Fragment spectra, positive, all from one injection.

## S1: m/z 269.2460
	[95.0848,25] [C7H11+]
	[109.1005,36] [C8H13+]
	[123.1163,26] [C9H15+]
	[137.1318,16] [C10H17+]
	[149.1318,16]
	[163.1475,16]
	[165.1630,18] [C12H21+]
	[213.1265,34]
	[227.1421,31]
	[269.2455,100] [C17H33O2+ precursor]
Assignment: The ion is C17H33O2+. Estimated probability 0.98. It comes off at 15.6 min.

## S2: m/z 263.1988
	[123.1163,5] [C9H15+]
	[135.0799,9] [C9H11O+]
	[149.0955,6] [C10H13O+]
	[151.0747,9] [C9H11O2+]
	[165.0905,6] [C10H13O2+ (C7H14 lost)]
	[175.1111,15] [C12H15O+ (C5H12O lost)]
	[179.1059,8] [C11H15O2+ (C6H12 lost)]
	[245.1892,5] [C17H25O+ (H2O lost)]
	[245.2256,6]
	[263.1997,100] [C17H27O2+ precursor]
Assignment: The ion is C17H27O2+. Estimated probability 0.99. It comes off at 15.9 min.

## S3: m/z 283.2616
	[95.0848,8] [C7H11+]
	[97.1006,5] [C7H13+]
	[109.1006,10] [C8H13+]
	[123.1163,8] [C9H15+]
	[135.1164,4] [C10H15+]
	[137.1319,6] [C10H17+]
	[149.1317,5] [C11H17+]
	[247.2413,8] [C18H31+ (2 H2O lost)]
	[265.2517,7] [C18H33O+ (H2O lost)]
	[283.2619,100] [C18H35O2+ precursor]
Assignment: Ion C18H35O2+, likely [M+H]+ of C18H34O2; structure open. Estimated probability 0.92. It comes off at 17.2 min.

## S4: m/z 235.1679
	[95.0849,2] [C7H11+]
	[135.0800,3] [C9H11O+]
	[137.0593,3] [C8H9O2+ (C7H14 lost)]
	[151.0748,8] [C9H11O2+ (C6H12 lost)]
	[161.0956,6] [C11H13O+ (C4H10O lost)]
	[165.0905,11] [C10H13O2+ (C5H10 lost)]
	[179.1060,6] [C11H15O2+ (C4H8 lost)]
	[193.1217,3] [C12H17O2+ (C3H6 lost)]
	[217.1582,4] [C15H21O+ (H2O lost)]
	[235.1685,100] [C15H23O2+ precursor]
Assignment: Ion C15H23O2+, likely [M+H]+ of C15H22O2; structure open. Likely class: Organooxygen compounds. Estimated probability 0.95. It comes off at 16.0 min.

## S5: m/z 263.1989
	[123.1163,10] [C9H15+]
	[135.0799,19] [C9H11O+]
	[149.0955,10] [C10H13O+]
	[151.0747,16] [C9H11O2+]
	[161.0955,11] [C11H13O+]
	[165.0904,13] [C10H13O2+ (C7H14 lost)]
	[175.1111,20] [C12H15O+ (C5H12O lost)]
	[179.1060,9] [C11H15O2+ (C6H12 lost)]
	[245.2256,7]
	[263.1995,100] [C17H27O2+ precursor]
Assignment: The ion is C17H27O2+. Estimated probability 0.99. It comes off at 18.3 min.

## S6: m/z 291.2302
	[109.1006,5] [C8H13+]
	[121.1005,3] [C9H13+]
	[147.1163,12] [C11H15+]
	[149.1316,3] [C11H17+]
	[167.1423,5] [C11H19O+]
	[195.1374,5] [C12H19O2+ (C7H12 lost)]
	[245.2254,12] [C18H29+ (CH2O2 lost)]
	[255.2097,12] [C19H27+ (2 H2O lost)]
	[273.2203,48] [C19H29O+ (H2O lost)]
	[291.2308,100] [C19H31O2+ precursor]
Assignment: Ion C19H31O2+, likely [M+H]+ of C19H30O2; structure open. Estimated probability 0.98. It comes off at 17.5 min.

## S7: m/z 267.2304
	[95.0848,10] [C7H11+]
	[109.1005,11] [C8H13+]
	[113.0590,8] [C6H9O2+]
	[123.1162,14] [C9H15+]
	[137.1319,18] [C10H17+]
	[151.1475,13] [C11H19+]
	[165.1267,9] [C11H17O+]
	[183.1372,23] [C11H19O2+ (C6H12 lost)]
	[249.2203,33] [C17H29O+ (H2O lost)]
	[267.2306,100] [C17H31O2+ precursor]
Assignment: Ion C17H31O2+, likely [M+H]+ of C17H30O2; structure open. Estimated probability 0.75. It comes off at 16.6 min.
Chance of each structure for C17H30O2 [M+H]+: 4-dodecyl-2-methyl-2H-furan-5-one, CCCCCCCCCCCCC1=CC(C)OC1=O: 0.22; Capensifuranone, CCCC(C)CC(C)CC(C)C1OC(=O)C(C)=C1C: 0.07; 2-heptyl-4-hexyl-2H-furan-5-one, CCCCCCCC1C=C(CCCCCC)C(=O)O1: 0.06; none of these: 0.65

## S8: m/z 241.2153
	[95.0847,50] [C7H11+]
	[97.1002,38] [C7H13+]
	[109.1003,42] [C8H13+]
	[111.1163,44] [C8H15+]
	[121.1006,33] [C9H13+]
	[123.1156,33] [C9H15+]
	[185.1312,40]
	[205.1946,82] [C15H25+ (2 H2O lost)]
	[213.1254,37]
	[223.2043,100] [C15H27O+ (H2O lost)]
Assignment: Ion C15H29O2+, likely [M+H]+ of C15H28O2; structure open. Estimated probability 0.95. It comes off at 17.7 min.

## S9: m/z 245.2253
	[109.1006,6] [C8H13+]
	[121.1006,5] [C9H13+]
	[123.1163,4] [C9H15+]
	[135.1163,8] [C10H15+]
	[149.1319,6] [C11H17+ (C7H12 lost)]
	[161.1318,7] [C12H17+ (C6H12 lost)]
	[163.1474,6] [C12H19+ (C6H10 lost)]
	[175.1472,5] [C13H19+ (C5H10 lost)]
	[189.1630,10] [C14H21+ (C4H8 lost)]
	[245.2251,100] [C18H29+ precursor]
Assignment: The ion is C18H29+. Estimated probability 0.99. It comes off at 16.7 min.

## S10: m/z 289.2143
	[135.0798,7] [C9H11O+]
	[149.0956,3] [C10H13O+]
	[167.1424,20] [C11H19O+]
	[215.1423,4] [C15H19O+ (C4H10O lost)]
	[229.1939,6] [C17H25+ (C2H4O2 lost)]
	[233.1528,4] [C15H21O2+ (C4H8 lost)]
	[243.2095,5] [C18H27+ (CH2O2 lost)]
	[253.1939,7] [C19H25+ (2 H2O lost)]
	[271.2046,30] [C19H27O+ (H2O lost)]
	[289.2148,100] [C19H29O2+ precursor]
Assignment: The ion is C19H29O2+. Estimated probability 1.00. It comes off at 13.9 min.

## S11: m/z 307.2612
	[95.0848,25] [C7H11+]
	[109.1005,30] [C8H13+]
	[121.1004,15] [C9H13+]
	[123.1162,32] [C9H15+]
	[135.1162,18] [C10H15+]
	[137.1317,17] [C10H17+]
	[151.1474,17] [C11H19+]
	[249.2201,14] [C17H29O+ (C3H6O lost)]
	[289.2514,16] [C20H33O+ (H2O lost)]
	[307.2611,100] [C20H35O2+ precursor]
Assignment: Ion C20H35O2+, likely [M+H]+ of C20H34O2; structure open. Estimated probability 0.85. It comes off at 17.4 min.

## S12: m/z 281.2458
	[95.0849,18] [C7H11+]
	[97.1007,10] [C7H13+]
	[109.1006,20] [C8H13+]
	[123.1164,19] [C9H15+]
	[137.1320,12] [C10H17+]
	[223.2050,12] [C15H27O+ (C3H6O lost)]
	[239.2361,15] [C16H31O+ (C2H2O lost)]
	[263.2366,14] [C18H31O+ (H2O lost)]
	[264.2394,11]
	[281.2465,100] [C18H33O2+ precursor]
Assignment: The ion is C18H33O2+. Estimated probability 1.00. It comes off at 17.1 min.

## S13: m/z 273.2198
	[109.1005,3] [C8H13+]
	[127.1112,3] [C8H15O+]
	[147.1162,16] [C11H15+]
	[159.1161,5] [C12H15+]
	[167.1422,4] [C11H19O+]
	[199.1475,3] [C15H19+ (C4H10O lost)]
	[217.1577,7] [C15H21O+ (C4H8 lost)]
	[255.1735,3]
	[255.2096,14] [C19H27+ (H2O lost)]
	[273.2200,100] [C19H29O+ precursor]
Assignment: The ion is C19H29O+. Estimated probability 1.00. It comes off at 15.2 min.

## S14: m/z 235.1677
	[135.0798,3] [C9H11O+]
	[137.0592,3] [C8H9O2+ (C7H14 lost)]
	[147.0798,4] [C10H11O+ (C5H12O lost)]
	[151.0747,15] [C9H11O2+ (C6H12 lost)]
	[161.0955,4] [C11H13O+ (C4H10O lost)]
	[165.0903,21] [C10H13O2+ (C5H10 lost)]
	[175.1111,3] [C12H15O+ (C3H8O lost)]
	[179.1059,8] [C11H15O2+ (C4H8 lost)]
	[217.1577,7] [C15H21O+ (H2O lost)]
	[235.1683,100] [C15H23O2+ precursor]
Assignment: Ion C15H23O2+, likely [M+H]+ of C15H22O2; structure open. Estimated probability 0.97. It comes off at 13.8 min.

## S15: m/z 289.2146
	[135.0798,3] [C9H11O+]
	[149.0590,2] [C9H9O2+]
	[215.1424,3] [C15H19O+ (C4H10O lost)]
	[219.1370,2] [C14H19O2+ (C5H10 lost)]
	[229.1940,2] [C17H25+ (C2H4O2 lost)]
	[233.1528,3] [C15H21O2+ (C4H8 lost)]
	[243.2094,4] [C18H27+ (CH2O2 lost)]
	[253.1942,2] [C19H25+ (2 H2O lost)]
	[271.2046,15] [C19H27O+ (H2O lost)]
	[289.2147,100] [C19H29O2+ precursor]
Assignment: The ion is C19H29O2+. Estimated probability 1.00. It comes off at 15.0 min.

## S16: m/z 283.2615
	[95.0847,33] [C7H11+]
	[97.1005,16] [C7H13+]
	[109.1005,37] [C8H13+]
	[111.1162,16] [C8H15+]
	[123.1162,45] [C9H15+]
	[137.1318,28] [C10H17+]
	[151.1475,22] [C11H19+]
	[163.1473,20]
	[227.0822,19]
	[283.2617,100] [C18H35O2+ precursor]
Assignment: Ion C18H35O2+, likely [M+H]+ of C18H34O2; structure open. Estimated probability 0.91. It comes off at 15.1 min.

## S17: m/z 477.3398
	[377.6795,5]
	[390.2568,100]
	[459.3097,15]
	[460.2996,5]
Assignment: Unassigned. It comes off at 13.7 min.

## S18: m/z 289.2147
	[106.0856,2]
	[135.0798,3] [C9H11O+]
	[149.0592,3] [C9H9O2+]
	[191.1059,3] [C12H15O2+ (C7H14 lost)]
	[205.1211,2] [C13H17O2+ (C6H12 lost)]
	[219.1371,2] [C14H19O2+ (C5H10 lost)]
	[233.1530,2] [C15H21O2+ (C4H8 lost)]
	[243.2097,2] [C18H27+ (CH2O2 lost)]
	[271.2047,11] [C19H27O+ (H2O lost)]
	[289.2149,100] [C19H29O2+ precursor]
Assignment: The ion is C19H29O2+. Estimated probability 0.99. It comes off at 17.4 min.

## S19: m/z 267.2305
	[95.0848,11] [C7H11+]
	[109.1005,14] [C8H13+]
	[123.1162,14] [C9H15+]
	[137.1319,21] [C10H17+]
	[151.1475,12] [C11H19+]
	[165.1266,10] [C11H17O+]
	[179.1425,10] [C12H19O+ (C5H12O lost)]
	[183.1373,27] [C11H19O2+ (C6H12 lost)]
	[249.2203,36] [C17H29O+ (H2O lost)]
	[267.2306,100] [C17H31O2+ precursor]
Assignment: Ion C17H31O2+, likely [M+H]+ of C17H30O2; structure open. Estimated probability 0.75. It comes off at 17.8 min.
Chance of each structure for C17H30O2 [M+H]+: 4-dodecyl-2-methyl-2H-furan-5-one, CCCCCCCCCCCCC1=CC(C)OC1=O: 0.22; Capensifuranone, CCCC(C)CC(C)CC(C)C1OC(=O)C(C)=C1C: 0.07; 2-heptyl-4-hexyl-2H-furan-5-one, CCCCCCCC1C=C(CCCCCC)C(=O)O1: 0.06; none of these: 0.65

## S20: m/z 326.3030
	[284.2935,18] [C18H38NO+ (C2H2O lost)]
	[298.3089,77] [C19H40NO+ (CO lost)]
	[326.3040,100] [C20H40NO2+ precursor]
Assignment: The ion is C20H40NO2+. Estimated probability 1.00. It comes off at 17.5 min.

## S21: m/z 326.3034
	[284.2936,15] [C18H38NO+ (C2H2O lost)]
	[298.3090,69] [C19H40NO+ (CO lost)]
	[326.3041,100] [C20H40NO2+ precursor]
Assignment: The ion is C20H40NO2+. Estimated probability 1.00. It comes off at 15.4 min.

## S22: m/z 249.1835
	[109.1006,8] [C8H13+]
	[135.0798,12] [C9H11O+]
	[149.0955,8] [C10H13O+]
	[151.0747,17] [C9H11O2+ (C7H14 lost)]
	[165.0903,15] [C10H13O2+ (C6H12 lost)]
	[175.1111,12] [C12H15O+ (C4H10O lost)]
	[179.1060,9] [C11H15O2+ (C5H10 lost)]
	[193.1216,7] [C12H17O2+ (C4H8 lost)]
	[231.1734,6] [C16H23O+ (H2O lost)]
	[249.1839,100] [C16H25O2+ precursor]
Assignment: Ion C16H25O2+, likely [M+H]+ of C16H24O2; structure open. Estimated probability 0.94. It comes off at 16.0 min.

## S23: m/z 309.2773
	[109.1006,34] [C8H13+]
	[123.1164,21] [C9H15+]
	[135.0798,31] [C9H11O+]
	[149.1319,13] [C11H17+]
	[151.1475,18] [C11H19+]
	[251.2361,27] [C17H31O+ (C3H6O lost)]
	[253.1434,13]
	[267.2671,20] [C18H35O+ (C2H2O lost)]
	[291.2670,20] [C20H35O+ (H2O lost)]
	[309.2763,100] [C20H37O2+ precursor]
Assignment: The ion is C20H37O2+. Estimated probability 1.00. It comes off at 15.6 min.

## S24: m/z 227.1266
	[93.0692,12] [C7H9+]
	[95.0849,14] [C7H11+]
	[109.1006,9] [C8H13+]
	[121.0642,100] [C8H9O+]
	[123.0800,9] [C8H11O+]
	[165.0906,15] [C10H13O2+ (C2H6O2 lost)]
	[171.1158,10]
	[185.1321,10]
	[191.1788,9]
	[199.1110,9]
Assignment: Ion C12H19O4+, likely [M+H]+ of C12H18O4; structure open. Estimated probability 0.96. It comes off at 15.2 min.
Chance of each structure for C12H18O4 [M+H]+: 2-[2-(2-phenoxyethoxy)ethoxy]ethanol, OCCOCCOCCOc1ccccc1: 0.18; none of these: 0.82

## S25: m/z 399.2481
	[98.9834,9] [H4O4P+]
	[101.0953,14] [C6H13O+ from *CCOCCCC]
	[124.9991,5] [C2H6O4P+]
	[143.0097,19] [C2H8O5P+]
	[199.0720,100] [C6H16O5P+]
	[243.0984,4] [C8H20O6P+]
	[299.1602,22] [C12H28O6P+ from *OP(=O)(OCCOCCCC)OCCOCCCC]
Assignment: Level 2: Tri(butoxyethyl)phosphate | C18H39O7P | [M+H]+ | O(CCCC)CCOP(=O)(OCCOCCCC)OCCOCCCC. It comes off at 14.3 min.

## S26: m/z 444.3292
	[121.0641,35] [C8H9O+]
	[133.0853,54]
	[165.0903,50] [C10H13O2+]
	[177.1112,10]
	[209.1162,24] [C12H17O3+]
	[227.1268,8] [C12H19O4+]
	[233.1889,17] [C16H25O+]
	[277.2150,31]
	[315.1787,100] [C16H27O6+]
	[427.3033,10] [C24H43O6+ (NH3 lost)]
Assignment: The ion is C24H46NO6+. Likely class: Benzene and substituted derivatives. Estimated probability 1.00. It comes off at 14.6 min.

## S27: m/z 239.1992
	[95.0849,17] [C7H11+]
	[109.1005,28] [C8H13+]
	[113.0590,20] [C6H9O2+]
	[123.1162,28] [C9H15+]
	[137.0954,14] [C9H13O+]
	[137.1320,23] [C10H17+]
	[183.1373,14] [C11H19O2+ (C4H8 lost)]
	[193.1942,27] [C14H25+ (CH2O2 lost)]
	[221.1890,39] [C15H25O+ (H2O lost)]
	[239.1991,100] [C15H27O2+ precursor]
Assignment: Ion C15H27O2+, likely [M+H]+ of C15H26O2; structure open. Estimated probability 0.95. It comes off at 15.6 min.

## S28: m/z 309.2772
	[95.0848,20] [C7H11+]
	[97.1004,10] [C7H13+]
	[109.1005,37] [C8H13+]
	[123.1162,25] [C9H15+]
	[137.1318,14] [C10H17+]
	[149.1320,11] [C11H17+]
	[151.1475,15] [C11H19+]
	[251.2358,27] [C17H31O+ (C3H6O lost)]
	[267.2666,25] [C18H35O+ (C2H2O lost)]
	[309.2766,100] [C20H37O2+ precursor]
Assignment: The ion is C20H37O2+. Estimated probability 1.00. It comes off at 18.5 min.

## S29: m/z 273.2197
	[109.1005,4] [C8H13+]
	[127.1112,3] [C8H15O+]
	[147.1161,16] [C11H15+]
	[159.1161,6] [C12H15+]
	[167.1423,5] [C11H19O+]
	[199.1474,4] [C15H19+ (C4H10O lost)]
	[217.1576,4] [C15H21O+ (C4H8 lost)]
	[245.2254,3] [C18H29+ (CO lost)]
	[255.2095,13] [C19H27+ (H2O lost)]
	[273.2201,100] [C19H29O+ precursor]
Assignment: The ion is C19H29O+. Estimated probability 1.00. It comes off at 17.5 min.

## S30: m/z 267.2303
	[95.0848,20] [C7H11+]
	[98.9834,13]
	[109.1005,22] [C8H13+]
	[113.0590,19] [C6H9O2+]
	[123.1161,23] [C9H15+]
	[137.1318,35] [C10H17+]
	[151.1473,20] [C11H19+]
	[183.1371,41] [C11H19O2+ (C6H12 lost)]
	[249.2201,33] [C17H29O+ (H2O lost)]
	[267.2301,100] [C17H31O2+ precursor]
Assignment: Ion C17H31O2+, likely [M+H]+ of C17H30O2; structure open. Estimated probability 0.75. It comes off at 15.5 min.
Chance of each structure for C17H30O2 [M+H]+: 4-dodecyl-2-methyl-2H-furan-5-one, CCCCCCCCCCCCC1=CC(C)OC1=O: 0.22; Capensifuranone, CCCC(C)CC(C)CC(C)C1OC(=O)C(C)=C1C: 0.07; 2-heptyl-4-hexyl-2H-furan-5-one, CCCCCCCC1C=C(CCCCCC)C(=O)O1: 0.06; none of these: 0.65

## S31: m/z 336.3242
	[95.0848,22] [C7H11+]
	[97.1005,13] [C7H13+]
	[109.1005,22] [C8H13+]
	[123.1162,16] [C9H15+]
	[135.1162,12] [C10H15+]
	[147.1162,13] [C11H15+]
	[149.1320,11] [C11H17+]
	[301.2875,57] [C22H37+ (H2O + NH3 lost)]
	[319.2979,99] [C22H39O+ (NH3 lost)]
	[336.3228,100] [C22H42NO+ precursor]
Assignment: The ion is C22H42NO+. Estimated probability 0.99. It comes off at 17.6 min.

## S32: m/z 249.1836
	[109.1006,4] [C8H13+]
	[135.0798,7] [C9H11O+]
	[149.0955,7] [C10H13O+]
	[151.0746,10] [C9H11O2+ (C7H14 lost)]
	[161.0955,3] [C11H13O+ (C5H12O lost)]
	[165.0903,8] [C10H13O2+ (C6H12 lost)]
	[175.1110,7] [C12H15O+ (C4H10O lost)]
	[179.1059,5] [C11H15O2+ (C5H10 lost)]
	[231.1732,5] [C16H23O+ (H2O lost)]
	[249.1838,100] [C16H25O2+ precursor]
Assignment: Ion C16H25O2+, likely [M+H]+ of C16H24O2; structure open. Estimated probability 0.96. It comes off at 17.3 min.

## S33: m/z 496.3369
	[104.1064,37] [C5H14NO+]
	[184.0726,100] [C5H15NO4P+]
	[478.3275,9] [C24H49NO6P+ (H2O lost)]
	[496.3379,21] [C24H51NO7P+ precursor]
Assignment: LPC 16:0, C24H50NO7P, [M+H]+; lysophosphatidylcholine by its class-specific fragments. It comes off at 17.5 min.

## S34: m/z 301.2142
	[135.0799,11] [C9H11O+]
	[140.1428,12]
	[149.0591,15] [C9H9O2+]
	[175.1108,5] [C12H15O+]
	[189.0903,12] [C12H13O2+]
	[201.1268,4] [C14H17O+]
	[203.1061,5] [C13H15O2+ (C7H14 lost)]
	[217.1215,41] [C14H17O2+ (C6H12 lost)]
	[283.2042,5] [C20H27O+ (H2O lost)]
	[301.2147,100] [C20H29O2+ precursor]
Assignment: The ion is C20H29O2+. Estimated probability 1.00. It comes off at 15.9 min.

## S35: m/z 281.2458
	[95.0848,39] [C7H11+]
	[97.1006,21] [C7H13+]
	[109.1006,46] [C8H13+]
	[113.0591,27] [C6H9O2+]
	[123.1163,37] [C9H15+]
	[137.1317,31] [C10H17+]
	[151.1474,25] [C11H19+]
	[263.2360,26] [C18H31O+ (H2O lost)]
	[264.2390,22]
	[281.2462,100] [C18H33O2+ precursor]
Assignment: The ion is C18H33O2+. Estimated probability 1.00. It comes off at 18.1 min.

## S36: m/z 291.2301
	[95.0849,3] [C7H11+]
	[109.1004,6] [C8H13+]
	[121.1005,5] [C9H13+]
	[147.1161,14] [C11H15+]
	[167.1425,5] [C11H19O+]
	[195.1370,4] [C12H19O2+ (C7H12 lost)]
	[245.2254,13] [C18H29+ (CH2O2 lost)]
	[255.2095,13] [C19H27+ (2 H2O lost)]
	[273.2200,51] [C19H29O+ (H2O lost)]
	[291.2305,100] [C19H31O2+ precursor]
Assignment: Ion C19H31O2+, likely [M+H]+ of C19H30O2; structure open. Estimated probability 0.98. It comes off at 18.6 min.

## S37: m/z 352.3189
	[95.0849,29] [C7H11+]
	[109.1006,24] [C8H13+]
	[123.1163,19] [C9H15+]
	[137.1319,10] [C10H17+]
	[141.1267,8] [C9H17O+]
	[142.1584,13] [C9H20N+]
	[307.2982,9] [C21H39O+ (CH3NO lost)]
	[317.2827,20] [C22H37O+ (H2O + NH3 lost)]
	[335.2930,100] [C22H39O2+ (NH3 lost)]
	[352.3202,19] [C22H42NO2+ precursor]
Assignment: The ion is C22H42NO2+. Estimated probability 0.99. It comes off at 17.9 min.

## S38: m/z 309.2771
	[95.0847,10] [C7H11+]
	[109.1005,26] [C8H13+]
	[123.1161,15] [C9H15+]
	[137.1320,9] [C10H17+]
	[149.1316,9] [C11H17+]
	[151.1472,13] [C11H19+]
	[251.2355,24] [C17H31O+ (C3H6O lost)]
	[267.2669,20] [C18H35O+ (C2H2O lost)]
	[291.2669,14] [C20H35O+ (H2O lost)]
	[309.2762,100] [C20H37O2+ precursor]
Assignment: The ion is C20H37O2+. Estimated probability 1.00. It comes off at 16.8 min.

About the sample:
Organism: Homo sapiens
Acquired on: LTQ Orbitrap Velos
Preparation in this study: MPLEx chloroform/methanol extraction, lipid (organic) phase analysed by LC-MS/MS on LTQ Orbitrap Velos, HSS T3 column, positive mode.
Extract: MPLEx chloroform phase (lipids)
Time: 12 h
Method: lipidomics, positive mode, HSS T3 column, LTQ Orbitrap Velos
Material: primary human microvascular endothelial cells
Treatment: mock infection
Data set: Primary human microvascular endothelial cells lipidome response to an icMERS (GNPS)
